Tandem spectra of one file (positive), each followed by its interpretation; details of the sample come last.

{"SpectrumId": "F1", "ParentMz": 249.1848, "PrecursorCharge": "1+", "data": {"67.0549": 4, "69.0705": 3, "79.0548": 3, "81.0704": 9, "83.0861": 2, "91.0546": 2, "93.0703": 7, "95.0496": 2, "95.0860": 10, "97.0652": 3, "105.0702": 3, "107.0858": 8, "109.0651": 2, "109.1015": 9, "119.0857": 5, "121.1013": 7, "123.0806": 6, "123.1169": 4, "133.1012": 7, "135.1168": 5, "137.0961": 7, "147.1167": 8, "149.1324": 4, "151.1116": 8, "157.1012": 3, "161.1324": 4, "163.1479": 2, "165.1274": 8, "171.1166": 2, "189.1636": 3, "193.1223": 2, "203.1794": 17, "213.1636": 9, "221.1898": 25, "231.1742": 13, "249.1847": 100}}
Ion formula C16H25O2+; adduct and structure open. tR 10.0 min.
Peak formulas, by exact mass: m/z 67.0549 C5H7+; m/z 69.0705 C5H9+; m/z 79.0548 C6H7+; m/z 81.0704 C6H9+; m/z 83.0861 C6H11+; m/z 91.0546 C7H7+; m/z 93.0703 C7H9+; m/z 95.0496 C6H7O+; m/z 95.0860 C7H11+; m/z 97.0652 C6H9O+; m/z 105.0702 C8H9+; m/z 107.0858 C8H11+; m/z 109.0651 C7H9O+; m/z 109.1015 C8H13+; m/z 119.0857 C9H11+; m/z 121.1013 C9H13+; m/z 123.0806 C8H11O+; m/z 123.1169 C9H15+; m/z 133.1012 C10H13+; m/z 135.1168 C10H15+; m/z 137.0961 C9H13O+; m/z 147.1167 C11H15+; m/z 149.1324 C11H17+; m/z 151.1116 C10H15O+; m/z 161.1324 C12H17+; m/z 163.1479 C12H19+; m/z 165.1274 C11H17O+; m/z 171.1166 C13H15+; m/z 189.1636 C14H21+; m/z 193.1223 C12H17O2+; m/z 203.1794 C15H23+; m/z 213.1636 C16H21+; m/z 221.1898 C15H25O+; m/z 231.1742 C16H23O+; m/z 249.1847 precursor

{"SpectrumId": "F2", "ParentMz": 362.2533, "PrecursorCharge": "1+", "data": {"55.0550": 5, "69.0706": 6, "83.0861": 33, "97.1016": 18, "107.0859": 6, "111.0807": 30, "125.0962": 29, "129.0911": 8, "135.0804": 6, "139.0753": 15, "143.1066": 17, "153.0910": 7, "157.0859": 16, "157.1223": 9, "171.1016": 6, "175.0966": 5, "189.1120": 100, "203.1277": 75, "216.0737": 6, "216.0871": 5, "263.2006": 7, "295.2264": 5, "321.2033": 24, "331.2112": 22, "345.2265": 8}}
Likely formula C18H32O6 ([M+NH4]+, ion C18H36NO6+). Class: Fatty Acyls. tR 10.0 min.
Peak formulas, by exact mass: m/z 55.0550 C4H7+; m/z 69.0706 C5H9+; m/z 83.0861 C6H11+; m/z 97.1016 C7H13+; m/z 107.0859 C8H11+; m/z 111.0807 C7H11O+; m/z 125.0962 C8H13O+; m/z 129.0911 C7H13O2+; m/z 135.0804 C9H11O+; m/z 139.0753 C8H11O2+; m/z 143.1066 C8H15O2+; m/z 153.0910 C9H13O2+; m/z 157.0859 C8H13O3+; m/z 157.1223 C9H17O2+; m/z 171.1016 C9H15O3+; m/z 175.0966 C8H15O4+; m/z 189.1120 C9H17O4+; m/z 203.1277 C10H19O4+; m/z 263.2006 C17H27O2+; m/z 331.2112 C17H31O6+

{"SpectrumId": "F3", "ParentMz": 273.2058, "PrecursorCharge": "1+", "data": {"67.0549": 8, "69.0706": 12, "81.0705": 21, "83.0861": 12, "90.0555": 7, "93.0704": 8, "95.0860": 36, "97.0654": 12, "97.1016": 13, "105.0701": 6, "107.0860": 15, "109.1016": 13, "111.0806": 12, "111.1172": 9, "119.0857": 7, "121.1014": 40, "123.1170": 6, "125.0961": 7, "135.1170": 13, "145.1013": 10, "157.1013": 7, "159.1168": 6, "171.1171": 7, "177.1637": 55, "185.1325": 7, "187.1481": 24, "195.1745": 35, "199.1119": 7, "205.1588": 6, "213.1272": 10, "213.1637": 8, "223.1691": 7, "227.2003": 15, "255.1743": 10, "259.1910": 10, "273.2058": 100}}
Likely formula C15H28O4 ([M+H]+, ion C15H29O4+). Class: Fatty Acyls. tR 10.0 min.
Peak formulas, by exact mass: m/z 67.0549 C5H7+; m/z 69.0706 C5H9+; m/z 81.0705 C6H9+; m/z 83.0861 C6H11+; m/z 93.0704 C7H9+; m/z 95.0860 C7H11+; m/z 97.0654 C6H9O+; m/z 97.1016 C7H13+; m/z 105.0701 C8H9+; m/z 107.0860 C8H11+; m/z 109.1016 C8H13+; m/z 111.0806 C7H11O+; m/z 111.1172 C8H15+; m/z 119.0857 C9H11+; m/z 121.1014 C9H13+; m/z 123.1170 C9H15+; m/z 125.0961 C8H13O+; m/z 135.1170 C10H15+; m/z 145.1013 C11H13+; m/z 157.1013 C12H13+; m/z 159.1168 C12H15+; m/z 171.1171 C13H15+; m/z 177.1637 C13H21+; m/z 185.1325 C14H17+; m/z 187.1481 C14H19+; m/z 195.1745 C13H23O+; m/z 205.1588 C14H21O+; m/z 223.1691 C14H23O2+; m/z 227.2003 C14H27O2+; m/z 259.1910 C14H27O4+; m/z 273.2058 precursor
Ranked candidates for C15H28O4 [M+H]+: 0.43 14-methoxy-14-oxotetradecanoic acid, COC(=O)CCCCCCCCCCCCC(=O)O; 0.06 Pentadecanedioic acid, O=C(O)CCCCCCCCCCCCCC(=O)O; 0.51 none of these

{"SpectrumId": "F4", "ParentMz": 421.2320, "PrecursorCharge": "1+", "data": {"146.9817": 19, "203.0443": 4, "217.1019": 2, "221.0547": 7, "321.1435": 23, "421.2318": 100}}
Likely formula C18H39O7P ([M+Na]+, ion C18H39NaO7P+). Class: Organic phosphoric acids and derivatives. tR 10.1 min.
Peak formulas, by exact mass: m/z 146.9817 C2H5NaO4P+; m/z 203.0443 C6H13NaO4P+; m/z 221.0547 C6H15NaO5P+; m/z 321.1435 C12H27NaO6P+; m/z 421.2318 precursor
Ranked candidates for C18H39O7P [M+Na]+: 0.17 Tri(butoxyethyl)phosphate, CCCCOCCOP(=O)(OCCOCCCC)OCCOCCCC; 0.83 none of these

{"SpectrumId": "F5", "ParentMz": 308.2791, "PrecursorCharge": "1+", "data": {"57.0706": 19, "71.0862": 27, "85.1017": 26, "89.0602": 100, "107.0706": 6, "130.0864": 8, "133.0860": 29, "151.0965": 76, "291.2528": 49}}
Likely formula C16H34O4 ([M+NH4]+, ion C16H38NO4+). Class: Organooxygen compounds. tR 10.1 min.
Peak formulas, by exact mass: m/z 57.0706 C4H9+; m/z 71.0862 C5H11+; m/z 85.1017 C6H13+; m/z 107.0706 C4H11O3+; m/z 151.0965 C6H15O4+; m/z 291.2528 C16H35O4+
Ranked candidates for C16H34O4 [M+NH4]+: 0.49 2-[2-(2-decoxyethoxy)ethoxy]ethanol, CCCCCCCCCCOCCOCCOCCO; 0.14 2-[2-[2-(8-methylnonoxy)ethoxy]ethoxy]ethanol, CC(C)CCCCCCCOCCOCCOCCO; 0.06 2-[2-[2-(3-methylnonoxy)ethoxy]ethoxy]ethanol, CCCCCCC(C)CCOCCOCCOCCO; 0.04 2-[2-[2-(7-methylnonoxy)ethoxy]ethoxy]ethanol, CCC(C)CCCCCCOCCOCCOCCO; 0.27 none of these

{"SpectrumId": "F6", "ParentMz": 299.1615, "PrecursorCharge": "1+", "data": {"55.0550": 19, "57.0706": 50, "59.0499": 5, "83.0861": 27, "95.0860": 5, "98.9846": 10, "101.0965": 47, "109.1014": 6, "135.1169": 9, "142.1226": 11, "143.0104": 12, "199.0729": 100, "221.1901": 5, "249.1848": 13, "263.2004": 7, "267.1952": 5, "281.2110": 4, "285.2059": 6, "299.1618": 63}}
Best structure, with high confidence: Bis(2-butoxyethyl) hydrogen phosphate, CCCCOCCOP(=O)(O)OCCOCCCC (C12H27O6P, [M+H]+). Class: Organic phosphoric acids and derivatives. tR 10.1 min.
Peak formulas, by exact mass: m/z 55.0550 C4H7+; m/z 57.0706 C4H9+; m/z 59.0499 C3H7O+; m/z 83.0861 C6H11+; m/z 95.0860 C7H11+; m/z 98.9846 H4O4P+; m/z 101.0965 C6H13O+; m/z 109.1014 C8H13+; m/z 135.1169 C10H15+; m/z 143.0104 C2H8O5P+; m/z 199.0729 C6H16O5P+; m/z 299.1618 precursor
Ranked candidates for C12H27O6P [M+H]+: 0.94 Bis(2-butoxyethyl) hydrogen phosphate, CCCCOCCOP(=O)(O)OCCOCCCC; 0.06 none of these

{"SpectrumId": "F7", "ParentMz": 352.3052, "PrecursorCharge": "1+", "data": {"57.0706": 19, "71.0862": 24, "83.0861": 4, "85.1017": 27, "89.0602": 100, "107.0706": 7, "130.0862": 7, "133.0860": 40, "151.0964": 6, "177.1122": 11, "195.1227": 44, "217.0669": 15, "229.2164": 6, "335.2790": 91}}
Likely formula C18H38O5 ([M+NH4]+, ion C18H42NO5+). Class: Organooxygen compounds. tR 10.1 min.
Peak formulas, by exact mass: m/z 57.0706 C4H9+; m/z 71.0862 C5H11+; m/z 83.0861 C6H11+; m/z 85.1017 C6H13+; m/z 107.0706 C4H11O3+; m/z 151.0964 C6H15O4+; m/z 195.1227 C8H19O5+; m/z 335.2790 C18H39O5+
Ranked candidates for C18H38O5 [M+NH4]+: 0.37 2-[2-[2-(2-decoxyethoxy)ethoxy]ethoxy]ethanol, CCCCCCCCCCOCCOCCOCCOCCO; 0.05 2-[2-[2-[2-(8-methylnonoxy)ethoxy]ethoxy]ethoxy]ethanol, CC(C)CCCCCCCOCCOCCOCCOCCO; 0.58 none of these

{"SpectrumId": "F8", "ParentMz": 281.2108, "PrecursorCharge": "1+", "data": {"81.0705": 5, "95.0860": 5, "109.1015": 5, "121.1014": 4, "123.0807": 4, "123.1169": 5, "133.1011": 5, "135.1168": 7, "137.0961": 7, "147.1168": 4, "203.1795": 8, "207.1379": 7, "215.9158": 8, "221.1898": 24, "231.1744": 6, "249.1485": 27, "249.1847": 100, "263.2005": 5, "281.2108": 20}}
Ion formula C17H29O3+; adduct and structure open. tR 10.1 min.
Peak formulas, by exact mass: m/z 81.0705 C6H9+; m/z 95.0860 C7H11+; m/z 109.1015 C8H13+; m/z 121.1014 C9H13+; m/z 123.0807 C8H11O+; m/z 123.1169 C9H15+; m/z 133.1011 C10H13+; m/z 135.1168 C10H15+; m/z 137.0961 C9H13O+; m/z 147.1168 C11H15+; m/z 203.1795 C15H23+; m/z 207.1379 C13H19O2+; m/z 221.1898 C15H25O+; m/z 231.1744 C16H23O+; m/z 249.1847 C16H25O2+; m/z 263.2005 C17H27O2+; m/z 281.2108 precursor

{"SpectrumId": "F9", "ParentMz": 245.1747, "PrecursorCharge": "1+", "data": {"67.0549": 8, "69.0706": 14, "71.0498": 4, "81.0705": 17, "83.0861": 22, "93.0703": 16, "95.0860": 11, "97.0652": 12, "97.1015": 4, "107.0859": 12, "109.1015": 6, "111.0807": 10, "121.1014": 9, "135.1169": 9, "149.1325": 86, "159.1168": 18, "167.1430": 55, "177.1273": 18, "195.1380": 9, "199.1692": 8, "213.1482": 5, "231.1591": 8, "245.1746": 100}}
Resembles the [M+H]+ spectrum of Dodecanedioic acid (O=C(O)CCCCCCCCCCC(=O)O, m/z 231.1591); the precursor differs by +CH2. Likely C13H24O4, observed as [M+H]+. Probably one more CH2 (methylated form or homolog); the site is not known. tR 10.1 min.
Peak formulas, by exact mass: m/z 67.0549 C5H7+; m/z 69.0706 C5H9+; m/z 71.0498 C4H7O+; m/z 81.0705 C6H9+; m/z 83.0861 C6H11+; m/z 93.0703 C7H9+; m/z 95.0860 C7H11+; m/z 97.0652 C6H9O+; m/z 97.1015 C7H13+; m/z 107.0859 C8H11+; m/z 109.1015 C8H13+; m/z 111.0807 C7H11O+; m/z 121.1014 C9H13+; m/z 135.1169 C10H15+; m/z 149.1325 C11H17+; m/z 159.1168 C12H15+; m/z 167.1430 C11H19O+; m/z 177.1273 C12H17O+; m/z 195.1380 C12H19O2+; m/z 199.1692 C12H23O2+; m/z 213.1482 C12H21O3+; m/z 231.1591 C12H23O4+; m/z 245.1746 precursor

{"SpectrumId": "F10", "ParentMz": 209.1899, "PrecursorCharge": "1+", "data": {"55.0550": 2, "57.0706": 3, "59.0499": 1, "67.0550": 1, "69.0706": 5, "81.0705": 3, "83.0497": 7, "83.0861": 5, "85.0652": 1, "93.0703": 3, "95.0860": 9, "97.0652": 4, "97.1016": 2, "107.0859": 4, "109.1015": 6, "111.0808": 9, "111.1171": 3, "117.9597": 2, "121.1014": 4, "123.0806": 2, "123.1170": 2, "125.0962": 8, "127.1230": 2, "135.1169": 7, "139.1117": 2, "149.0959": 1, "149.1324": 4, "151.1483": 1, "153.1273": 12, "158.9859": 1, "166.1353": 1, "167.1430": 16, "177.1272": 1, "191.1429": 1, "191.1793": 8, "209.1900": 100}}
Ion formula C14H25O+; adduct and structure open. tR 10.1 min.
Peak formulas, by exact mass: m/z 55.0550 C4H7+; m/z 57.0706 C4H9+; m/z 59.0499 C3H7O+; m/z 67.0550 C5H7+; m/z 69.0706 C5H9+; m/z 81.0705 C6H9+; m/z 83.0497 C5H7O+; m/z 83.0861 C6H11+; m/z 85.0652 C5H9O+; m/z 93.0703 C7H9+; m/z 95.0860 C7H11+; m/z 97.0652 C6H9O+; m/z 97.1016 C7H13+; m/z 107.0859 C8H11+; m/z 109.1015 C8H13+; m/z 111.0808 C7H11O+; m/z 111.1171 C8H15+; m/z 121.1014 C9H13+; m/z 123.0806 C8H11O+; m/z 123.1170 C9H15+; m/z 125.0962 C8H13O+; m/z 135.1169 C10H15+; m/z 139.1117 C9H15O+; m/z 149.1324 C11H17+; m/z 151.1483 C11H19+; m/z 153.1273 C10H17O+; m/z 167.1430 C11H19O+; m/z 191.1793 C14H23+; m/z 209.1900 precursor

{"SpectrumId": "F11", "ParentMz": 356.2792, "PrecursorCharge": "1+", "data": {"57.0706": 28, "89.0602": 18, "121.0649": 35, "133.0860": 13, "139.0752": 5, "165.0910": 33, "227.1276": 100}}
Ion formula C20H38NO4+; adduct and structure open. Class: Benzene and substituted derivatives. tR 10.2 min.
Peak formulas, by exact mass: m/z 57.0706 C4H9+; m/z 121.0649 C8H9O+; m/z 139.0752 C8H11O2+; m/z 165.0910 C10H13O2+; m/z 227.1276 C12H19O4+

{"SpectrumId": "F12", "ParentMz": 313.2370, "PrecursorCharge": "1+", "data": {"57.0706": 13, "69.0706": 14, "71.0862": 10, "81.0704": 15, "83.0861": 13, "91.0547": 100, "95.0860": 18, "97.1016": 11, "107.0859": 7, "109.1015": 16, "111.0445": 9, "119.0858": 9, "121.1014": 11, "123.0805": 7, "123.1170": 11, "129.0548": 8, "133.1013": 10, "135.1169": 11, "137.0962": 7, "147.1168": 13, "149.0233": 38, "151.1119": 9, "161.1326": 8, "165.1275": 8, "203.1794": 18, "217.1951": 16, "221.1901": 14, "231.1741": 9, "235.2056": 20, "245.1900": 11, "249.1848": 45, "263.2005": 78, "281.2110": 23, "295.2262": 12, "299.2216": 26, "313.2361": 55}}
Not annotated. tR 10.2 min.

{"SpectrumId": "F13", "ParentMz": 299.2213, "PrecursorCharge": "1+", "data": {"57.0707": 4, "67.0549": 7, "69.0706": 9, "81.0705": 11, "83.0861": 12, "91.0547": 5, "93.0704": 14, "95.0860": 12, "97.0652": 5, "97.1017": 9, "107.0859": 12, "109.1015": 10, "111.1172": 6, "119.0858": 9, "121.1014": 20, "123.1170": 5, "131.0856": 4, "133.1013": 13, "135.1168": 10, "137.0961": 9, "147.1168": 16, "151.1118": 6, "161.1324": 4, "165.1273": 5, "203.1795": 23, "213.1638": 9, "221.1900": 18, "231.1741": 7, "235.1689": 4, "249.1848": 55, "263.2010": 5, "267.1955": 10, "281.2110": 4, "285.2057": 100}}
Ion formula C17H31O4+; adduct and structure open. tR 10.2 min.
Peak formulas, by exact mass: m/z 57.0707 C4H9+; m/z 67.0549 C5H7+; m/z 69.0706 C5H9+; m/z 81.0705 C6H9+; m/z 83.0861 C6H11+; m/z 91.0547 C7H7+; m/z 93.0704 C7H9+; m/z 95.0860 C7H11+; m/z 97.0652 C6H9O+; m/z 97.1017 C7H13+; m/z 107.0859 C8H11+; m/z 109.1015 C8H13+; m/z 111.1172 C8H15+; m/z 119.0858 C9H11+; m/z 121.1014 C9H13+; m/z 123.1170 C9H15+; m/z 131.0856 C10H11+; m/z 133.1013 C10H13+; m/z 135.1168 C10H15+; m/z 137.0961 C9H13O+; m/z 147.1168 C11H15+; m/z 151.1118 C10H15O+; m/z 161.1324 C12H17+; m/z 165.1273 C11H17O+; m/z 203.1795 C15H23+; m/z 213.1638 C16H21+; m/z 221.1900 C15H25O+; m/z 231.1741 C16H23O+; m/z 235.1689 C15H23O2+; m/z 249.1848 C16H25O2+; m/z 263.2010 C17H27O2+; m/z 267.1955 C16H27O3+; m/z 281.2110 C17H29O3+; m/z 285.2057 C16H29O4+

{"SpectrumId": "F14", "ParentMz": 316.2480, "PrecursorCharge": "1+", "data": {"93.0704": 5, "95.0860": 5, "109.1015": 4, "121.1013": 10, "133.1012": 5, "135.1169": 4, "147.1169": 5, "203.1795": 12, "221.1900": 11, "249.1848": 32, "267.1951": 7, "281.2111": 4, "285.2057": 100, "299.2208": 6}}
Ion formula C17H34NO4+; adduct and structure open. tR 10.2 min.
Peak formulas, by exact mass: m/z 93.0704 C7H9+; m/z 95.0860 C7H11+; m/z 109.1015 C8H13+; m/z 121.1013 C9H13+; m/z 133.1012 C10H13+; m/z 135.1169 C10H15+; m/z 147.1169 C11H15+; m/z 203.1795 C15H23+; m/z 221.1900 C15H25O+; m/z 249.1848 C16H25O2+; m/z 267.1951 C16H27O3+; m/z 281.2111 C17H29O3+; m/z 285.2057 C16H29O4+

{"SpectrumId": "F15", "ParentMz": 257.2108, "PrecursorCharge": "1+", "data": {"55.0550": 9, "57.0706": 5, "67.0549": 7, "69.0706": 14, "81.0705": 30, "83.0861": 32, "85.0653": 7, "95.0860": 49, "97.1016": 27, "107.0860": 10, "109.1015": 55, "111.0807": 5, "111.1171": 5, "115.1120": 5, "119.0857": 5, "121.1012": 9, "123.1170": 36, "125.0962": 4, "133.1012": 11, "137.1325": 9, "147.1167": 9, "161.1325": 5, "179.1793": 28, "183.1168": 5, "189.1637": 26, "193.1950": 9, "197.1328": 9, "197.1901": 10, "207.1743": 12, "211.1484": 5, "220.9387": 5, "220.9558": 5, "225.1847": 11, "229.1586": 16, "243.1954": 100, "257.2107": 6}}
Ion formula C15H29O3+; adduct and structure open. tR 10.2 min.
Peak formulas, by exact mass: m/z 55.0550 C4H7+; m/z 57.0706 C4H9+; m/z 67.0549 C5H7+; m/z 69.0706 C5H9+; m/z 81.0705 C6H9+; m/z 83.0861 C6H11+; m/z 85.0653 C5H9O+; m/z 95.0860 C7H11+; m/z 97.1016 C7H13+; m/z 107.0860 C8H11+; m/z 109.1015 C8H13+; m/z 111.0807 C7H11O+; m/z 111.1171 C8H15+; m/z 115.1120 C7H15O+; m/z 119.0857 C9H11+; m/z 121.1012 C9H13+; m/z 123.1170 C9H15+; m/z 125.0962 C8H13O+; m/z 133.1012 C10H13+; m/z 137.1325 C10H17+; m/z 161.1325 C12H17+; m/z 179.1793 C13H23+; m/z 189.1637 C14H21+; m/z 193.1950 C14H25+; m/z 197.1901 C13H25O+; m/z 207.1743 C14H23O+; m/z 225.1847 C14H25O2+; m/z 243.1954 C14H27O3+; m/z 257.2107 precursor

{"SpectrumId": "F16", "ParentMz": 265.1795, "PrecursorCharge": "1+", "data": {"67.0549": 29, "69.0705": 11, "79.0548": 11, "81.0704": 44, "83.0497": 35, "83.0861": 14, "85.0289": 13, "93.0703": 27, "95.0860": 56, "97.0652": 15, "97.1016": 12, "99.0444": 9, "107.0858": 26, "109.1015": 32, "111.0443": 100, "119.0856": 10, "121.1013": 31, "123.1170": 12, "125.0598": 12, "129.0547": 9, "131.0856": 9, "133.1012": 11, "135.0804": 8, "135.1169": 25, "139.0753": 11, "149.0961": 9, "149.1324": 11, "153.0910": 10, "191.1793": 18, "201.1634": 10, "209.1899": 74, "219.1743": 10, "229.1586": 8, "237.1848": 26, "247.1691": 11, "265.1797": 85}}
Ion formula C16H25O3+; adduct and structure open. tR 10.2 min.
Peak formulas, by exact mass: m/z 67.0549 C5H7+; m/z 69.0705 C5H9+; m/z 79.0548 C6H7+; m/z 81.0704 C6H9+; m/z 83.0497 C5H7O+; m/z 83.0861 C6H11+; m/z 85.0289 C4H5O2+; m/z 93.0703 C7H9+; m/z 95.0860 C7H11+; m/z 97.0652 C6H9O+; m/z 97.1016 C7H13+; m/z 99.0444 C5H7O2+; m/z 107.0858 C8H11+; m/z 109.1015 C8H13+; m/z 111.0443 C6H7O2+; m/z 119.0856 C9H11+; m/z 121.1013 C9H13+; m/z 123.1170 C9H15+; m/z 125.0598 C7H9O2+; m/z 129.0547 C6H9O3+; m/z 131.0856 C10H11+; m/z 133.1012 C10H13+; m/z 135.0804 C9H11O+; m/z 135.1169 C10H15+; m/z 139.0753 C8H11O2+; m/z 149.0961 C10H13O+; m/z 149.1324 C11H17+; m/z 153.0910 C9H13O2+; m/z 191.1793 C14H23+; m/z 201.1634 C15H21+; m/z 209.1899 C14H25O+; m/z 219.1743 C15H23O+; m/z 229.1586 C16H21O+; m/z 237.1848 C15H25O2+; m/z 247.1691 C16H23O2+; m/z 265.1797 precursor

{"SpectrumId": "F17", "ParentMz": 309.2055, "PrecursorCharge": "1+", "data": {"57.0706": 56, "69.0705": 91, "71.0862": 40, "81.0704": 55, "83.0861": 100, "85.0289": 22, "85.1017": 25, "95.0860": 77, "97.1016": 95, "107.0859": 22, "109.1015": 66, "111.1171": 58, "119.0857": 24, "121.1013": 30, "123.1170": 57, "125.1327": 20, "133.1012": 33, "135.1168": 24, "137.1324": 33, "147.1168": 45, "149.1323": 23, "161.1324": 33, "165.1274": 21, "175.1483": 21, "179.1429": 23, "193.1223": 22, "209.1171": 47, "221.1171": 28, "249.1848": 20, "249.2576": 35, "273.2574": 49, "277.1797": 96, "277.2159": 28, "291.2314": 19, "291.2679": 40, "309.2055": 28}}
Ion formula C18H29O4+; adduct and structure open. tR 10.2 min.
Peak formulas, by exact mass: m/z 57.0706 C4H9+; m/z 69.0705 C5H9+; m/z 71.0862 C5H11+; m/z 81.0704 C6H9+; m/z 83.0861 C6H11+; m/z 85.0289 C4H5O2+; m/z 85.1017 C6H13+; m/z 95.0860 C7H11+; m/z 97.1016 C7H13+; m/z 107.0859 C8H11+; m/z 109.1015 C8H13+; m/z 111.1171 C8H15+; m/z 119.0857 C9H11+; m/z 121.1013 C9H13+; m/z 123.1170 C9H15+; m/z 125.1327 C9H17+; m/z 133.1012 C10H13+; m/z 135.1168 C10H15+; m/z 137.1324 C10H17+; m/z 147.1168 C11H15+; m/z 149.1323 C11H17+; m/z 161.1324 C12H17+; m/z 165.1274 C11H17O+; m/z 175.1483 C13H19+; m/z 179.1429 C12H19O+; m/z 193.1223 C12H17O2+; m/z 209.1171 C12H17O3+; m/z 221.1171 C13H17O3+; m/z 249.1848 C16H25O2+; m/z 277.1797 C17H25O3+; m/z 309.2055 precursor

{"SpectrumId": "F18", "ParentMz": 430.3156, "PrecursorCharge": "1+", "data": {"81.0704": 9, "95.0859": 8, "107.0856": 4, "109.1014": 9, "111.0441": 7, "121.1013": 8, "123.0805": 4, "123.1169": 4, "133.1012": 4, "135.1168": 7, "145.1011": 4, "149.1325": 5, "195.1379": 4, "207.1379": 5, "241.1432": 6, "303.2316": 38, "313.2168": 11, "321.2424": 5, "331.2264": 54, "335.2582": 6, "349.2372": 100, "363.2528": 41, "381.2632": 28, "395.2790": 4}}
Ion formula C23H44NO6+; adduct and structure open. tR 10.2 min.
Peak formulas, by exact mass: m/z 81.0704 C6H9+; m/z 95.0859 C7H11+; m/z 107.0856 C8H11+; m/z 109.1014 C8H13+; m/z 111.0441 C6H7O2+; m/z 121.1013 C9H13+; m/z 123.0805 C8H11O+; m/z 123.1169 C9H15+; m/z 133.1012 C10H13+; m/z 135.1168 C10H15+; m/z 145.1011 C11H13+; m/z 149.1325 C11H17+; m/z 195.1379 C12H19O2+; m/z 207.1379 C13H19O2+; m/z 241.1432 C13H21O4+; m/z 303.2316 C20H31O2+; m/z 313.2168 C21H29O2+; m/z 321.2424 C20H33O3+; m/z 331.2264 C21H31O3+; m/z 335.2582 C21H35O3+; m/z 349.2372 C21H33O4+; m/z 363.2528 C22H35O4+; m/z 381.2632 C22H37O5+; m/z 395.2790 C23H39O5+

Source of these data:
Source given for the study: environmental samples
Extract: PPL solid-phase extraction
Material: algae extract 5% in marine DOM
Method: laboratory 8
Dataset: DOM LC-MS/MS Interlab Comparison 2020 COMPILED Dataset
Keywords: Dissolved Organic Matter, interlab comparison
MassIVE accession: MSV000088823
